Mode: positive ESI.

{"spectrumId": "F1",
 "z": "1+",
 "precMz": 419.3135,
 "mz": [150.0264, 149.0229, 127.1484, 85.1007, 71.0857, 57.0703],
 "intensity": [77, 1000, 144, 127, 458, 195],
 "annotation": ["", "C8H5O3+", "", "C6H13+", "C5H11+", "C4H9+"]}
Assignment: [M+H]+ of C26H42O4. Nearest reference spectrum Diisononyl phthalate, CC(C)CCCCCCOC(=O)c1ccccc1C(=O)OCCCCCCC(C)C; the fit is partial, so an isomer is as likely. Ambiguous: Maxacalcitol (C=C1C(=CC=C2CCCC3(C)C2CCC3C(C)OCCC(C)(C)O)CC(O)CC1O) fits too. Retention time: 27.1 min.

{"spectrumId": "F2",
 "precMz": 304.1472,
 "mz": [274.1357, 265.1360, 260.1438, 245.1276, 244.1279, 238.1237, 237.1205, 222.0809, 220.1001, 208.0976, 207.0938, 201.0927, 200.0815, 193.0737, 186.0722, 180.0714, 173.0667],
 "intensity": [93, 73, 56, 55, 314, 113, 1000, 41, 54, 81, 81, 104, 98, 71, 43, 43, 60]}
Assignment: No confident match or formula. Retention time: 27.1 min.

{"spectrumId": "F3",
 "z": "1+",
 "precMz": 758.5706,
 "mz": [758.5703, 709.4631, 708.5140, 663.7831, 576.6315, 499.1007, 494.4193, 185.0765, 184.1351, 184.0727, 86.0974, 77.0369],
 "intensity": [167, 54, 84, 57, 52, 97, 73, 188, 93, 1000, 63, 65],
 "annotation": ["C42H81NO8P+ (precursor)", "", "", "", "", "", "C30H56NO4+", "", "", "C5H15NO4P+", "C5H12N+", ""]}
Assignment: phosphatidylcholine; PC 34:2; C42H80NO8P; [M+H]+. Only the total of carbons and double bonds is known. Retention time: 27.5 min.

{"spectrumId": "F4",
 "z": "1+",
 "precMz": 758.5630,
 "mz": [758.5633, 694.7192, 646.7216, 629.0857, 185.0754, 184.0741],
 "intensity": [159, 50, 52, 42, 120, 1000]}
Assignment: PC 34:2, C42H80NO8P, [M+H]+; phosphatidylcholine by its class-specific fragments. Retention time: 27.5 min.

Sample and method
Source: Nepenthes x ventrata
Acquired on: Bruker Daltonics maXis series
This injection: method: concentrated injection, positive mode; extract: polar (methanol buffer); treatment: fed Drosophila melanogaster; material: pitcher tissue; time: 72 h
Title: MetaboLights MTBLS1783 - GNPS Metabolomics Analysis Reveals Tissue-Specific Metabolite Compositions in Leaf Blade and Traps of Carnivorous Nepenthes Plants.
